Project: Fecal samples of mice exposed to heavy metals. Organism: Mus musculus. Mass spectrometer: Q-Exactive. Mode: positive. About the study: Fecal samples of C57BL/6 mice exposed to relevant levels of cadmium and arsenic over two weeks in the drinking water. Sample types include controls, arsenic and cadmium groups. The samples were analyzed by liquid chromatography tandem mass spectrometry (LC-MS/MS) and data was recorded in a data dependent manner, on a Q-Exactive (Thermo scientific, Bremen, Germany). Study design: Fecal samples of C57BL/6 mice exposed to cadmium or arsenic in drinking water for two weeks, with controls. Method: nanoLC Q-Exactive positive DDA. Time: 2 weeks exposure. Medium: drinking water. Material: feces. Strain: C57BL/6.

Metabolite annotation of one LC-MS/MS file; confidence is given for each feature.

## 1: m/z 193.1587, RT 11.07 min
peaks = [(67.0551, 2), (69.0708, 1), (79.0550, 2), (83.0499, 2), (91.0549, 12, "C7H7+"), (93.0706, 2), (105.0705, 9, "C8H9+ (C5H12O lost)"), (107.0861, 1), (119.0860, 4), (125.0602, 1), (131.0860, 8, "C10H11+ (C3H10O lost)"), (133.1015, 100, "C10H13+ (C3H8O lost)"), (134.1048, 3), (137.0964, 2), (147.1172, 7, "C11H15+ (C2H6O lost)"), (151.0758, 1), (175.1122, 8), (175.1483, 3)]
ID: Ion formula C13H21O+; adduct and structure open.

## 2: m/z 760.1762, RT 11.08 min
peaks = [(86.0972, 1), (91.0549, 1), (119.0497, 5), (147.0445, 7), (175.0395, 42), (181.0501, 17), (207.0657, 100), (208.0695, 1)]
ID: No confident match or formula.

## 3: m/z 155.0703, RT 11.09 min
peaks = [(67.0552, 17, "C5H7+ (C3H4O3 lost)"), (71.0500, 5, "C4H7O+ (C4H4O2 lost)"), (81.0707, 20, "C6H9+ (C2H2O3 lost)"), (85.0656, 4, "C5H9O+ (C3H2O2 lost)"), (93.0706, 6, "C7H9+ (CH2O3 lost)"), (95.0499, 26, "C6H7O+ (C2H4O2 lost)"), (95.0862, 23), (97.0654, 5, "C6H9O+ (C2H2O2 lost)"), (99.0447, 4), (109.0654, 14, "C7H9O+ (CH2O2 lost)"), (109.1017, 21), (110.0720, 4), (123.0446, 20, "C7H7O2+ (CH4O lost)"), (125.0238, 6, "C6H5O3+ (C2H6 lost)"), (137.0603, 6, "C8H9O2+ (H2O lost)"), (137.0966, 6), (140.0472, 100, "C7H8O3+•"), (155.0708, 12, "C8H11O3+ (precursor)")]
ID: Ion formula C8H11O3+; adduct and structure open.

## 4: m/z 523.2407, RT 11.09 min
peaks = [(70.0661, 11, "C4H8N+"), (72.0817, 4), (84.0451, 6, "C4H6NO+"), (84.0816, 5, "C5H10N+"), (86.0972, 69, "C5H12N+"), (102.0557, 11, "C4H8NO2+"), (116.0712, 4), (120.0814, 37, "C8H10N+"), (136.0762, 9, "C8H10NO+"), (166.0868, 28, "C9H12NO2+"), (183.1136, 6, "C9H15N2O2+"), (201.1241, 100, "C9H17N2O3+"), (215.1398, 4), (229.1190, 19, "C10H17N2O4+"), (231.1136, 19, "C13H15N2O2+"), (251.1034, 4, "C12H15N2O4+"), (277.1195, 21, "C14H17N2O4+"), (279.1714, 10, "C15H23N2O3+")]
ID: Ion formula C24H35N4O9+; adduct and structure open.

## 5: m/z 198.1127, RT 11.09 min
peaks = [(95.0498, 17, "C6H7O+"), (105.0453, 1), (123.0445, 21, "C7H7O2+ (C3H9NO lost)"), (136.0762, 1), (140.0024, 1), (140.0471, 100, "C7H8O3+•"), (145.1177, 2), (152.1074, 12, "C9H14NO+ (CH2O2 lost)"), (155.0705, 40, "C8H11O3+ (C2H5N lost)"), (167.0343, 3), (180.1024, 8, "C10H14NO2+ (H2O lost)"), (181.0500, 6), (198.1129, 2, "C10H16NO3+ (precursor)")]
ID: Ion formula C10H16NO3+; adduct and structure open.

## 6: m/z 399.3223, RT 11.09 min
peaks = [(70.0660, 23, "C4H8N+"), (72.0817, 46, "C4H10N+"), (84.0815, 10, "C5H10N+"), (86.0972, 13, "C5H12N+"), (89.1081, 32, "C4H13N2+"), (116.0711, 10, "C5H10NO2+"), (148.1125, 100, "C10H14N+"), (165.1393, 7, "C10H17N2+"), (171.0771, 5, "C7H11N2O3+"), (229.1560, 5, "C11H21N2O3+"), (229.1950, 6), (237.1241, 5), (247.2063, 5), (346.2748, 21, "C22H36NO2+ (2 H2O + NH3 lost)"), (363.3017, 37, "C22H39N2O2+ (2 H2O lost)"), (364.2845, 16), (381.3123, 66, "C22H41N2O3+ (H2O lost)"), (399.3238, 12, "C22H43N2O4+ (precursor)")]
ID: Ion formula probably C22H43N2O4+.

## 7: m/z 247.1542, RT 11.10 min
peaks = [(67.0552, 19, "C5H7+"), (81.0707, 26, "C6H9+"), (85.0656, 19, "C5H9O+"), (91.0550, 24, "C7H7+"), (93.0706, 21, "C7H9+"), (95.0863, 20, "C7H11+"), (97.0655, 21, "C6H9O+"), (105.0705, 21, "C8H9+"), (107.0862, 28, "C8H11+"), (119.0862, 21, "C9H11+"), (133.1016, 100, "C10H13+"), (147.1174, 44, "C11H15+"), (151.1123, 39, "C10H15O+ (C2H8O4 lost)"), (155.0708, 23), (169.1228, 64, "C10H17O2+ (C2H6O3 lost)"), (175.1123, 31, "C12H15O+ (H8O4 lost)"), (193.1230, 43, "C12H17O2+ (3 H2O lost)"), (211.1333, 39, "C12H19O3+ (2 H2O lost)")]
ID: Likely formula C12H22O5 ([M+H]+, ion C12H23O5+).

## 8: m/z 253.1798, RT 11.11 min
peaks = [(81.0705, 48, "C6H9+"), (93.0705, 21, "C7H9+"), (95.0861, 100, "C7H11+"), (107.0860, 59, "C8H11+"), (109.1016, 55, "C8H13+"), (119.0859, 45, "C9H11+"), (121.1015, 23, "C9H13+"), (123.1171, 25, "C9H15+"), (133.1015, 28, "C10H13+"), (135.1171, 30, "C10H15+"), (173.1328, 30, "C13H17+ (C2H8O3 lost)"), (175.1484, 51, "C13H19+ (C2H6O3 lost)"), (189.1642, 19, "C14H21+ (CH2O2 + H2O lost)"), (191.1433, 59, "C13H19O+ (C2H6O2 lost)"), (199.1486, 17, "C15H19+ (3 H2O lost)"), (217.1590, 30, "C15H21O+ (2 H2O lost)"), (223.1695, 50, "C14H23O2+ (CH2O lost)"), (235.1693, 93)]
ID: Ion formula C15H25O3+; adduct and structure open.

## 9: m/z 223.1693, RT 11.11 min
peaks = [(67.0551, 10, "C5H7+"), (81.0706, 46, "C6H9+"), (83.0863, 4, "C6H11+"), (85.0655, 3), (93.0706, 8, "C7H9+"), (95.0861, 100, "C7H11+"), (99.0811, 4), (107.0860, 34, "C8H11+"), (109.1016, 36, "C8H13+"), (121.1016, 11, "C9H13+"), (123.0809, 4, "C8H11O+"), (123.1172, 30, "C9H15+"), (161.1328, 4), (163.1484, 28, "C12H19+ (C2H4O2 lost)"), (177.1642, 6, "C13H21+ (CH2O2 lost)"), (187.1487, 8, "C14H19+ (2 H2O lost)"), (205.1592, 10, "C14H21O+ (H2O lost)"), (223.1696, 19, "C14H23O2+ (precursor)")]
ID: Ion formula C14H23O2+; adduct and structure open. May be an in-source fragment of 8.

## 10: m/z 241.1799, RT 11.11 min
peaks = [(67.0551, 7, "C5H7+"), (81.0706, 44, "C6H9+"), (93.0706, 8, "C7H9+"), (95.0862, 100, "C7H11+"), (99.0811, 6, "C6H11O+"), (107.0861, 32, "C8H11+"), (109.1017, 33, "C8H13+"), (121.1017, 10, "C9H13+"), (123.0810, 5, "C8H11O+"), (123.1173, 35, "C9H15+"), (141.0914, 6, "C8H13O2+"), (149.0965, 7), (161.1329, 4, "C12H17+ (C2H8O3 lost)"), (163.1485, 34, "C12H19+ (C2H6O3 lost)"), (177.1644, 8, "C13H21+ (CH2O2 + H2O lost)"), (187.1488, 10, "C14H19+ (3 H2O lost)"), (205.1593, 18, "C14H21O+ (2 H2O lost)"), (223.1697, 67, "C14H23O2+ (H2O lost)")]
ID: Likely formula C14H24O3 ([M+H]+, ion C14H25O3+).

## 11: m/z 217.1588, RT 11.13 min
peaks = [(69.0708, 10, "C5H9+"), (89.0605, 9), (107.0862, 15, "C8H11+"), (111.0447, 34), (111.0810, 11, "C7H11O+"), (111.1174, 9, "C8H15+"), (119.0861, 73, "C9H11+ (C6H10O lost)"), (125.0966, 10, "C8H13O+ (C7H8 lost)"), (133.1016, 55, "C10H13+ (C5H8O lost)"), (135.0809, 14, "C9H11O+ (C6H10 lost)"), (145.1017, 14, "C11H13+ (C4H8O lost)"), (153.0915, 30), (155.0707, 40), (173.0815, 47), (173.1330, 100, "C13H17+ (C2H4O lost)"), (199.0975, 9), (199.1489, 20, "C15H19+ (H2O lost)"), (217.1593, 73, "C15H21O+ (precursor)")]
ID: Ion formula C15H21O+; adduct and structure open.

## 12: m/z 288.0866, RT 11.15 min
peaks = [(79.0550, 3), (81.0706, 1), (95.0862, 2), (103.0548, 35, "C8H7+"), (107.0497, 20, "C7H7O+"), (107.0861, 1), (112.0398, 2), (122.0240, 2), (131.0495, 74, "C9H7O+"), (132.0528, 2), (140.0345, 100, "C6H6NO3+"), (141.0381, 1), (149.0600, 17, "C9H9O2+"), (188.0712, 1), (217.1592, 1), (223.1695, 4), (235.1698, 5), (288.0860, 4, "C15H14NO5+ (precursor)")]
ID: Likely formula C15H13NO5 ([M+H]+, ion C15H14NO5+).
Structure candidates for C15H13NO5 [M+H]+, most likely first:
- O=C(OC(Cc1ccccc1)C(=O)O)c1cccnc1O (in silico): 0.17
- O=C(O)c1ccc(=O)n(C(Cc2ccccc2)C(=O)O)c1: 0.10
- not listed: 0.73
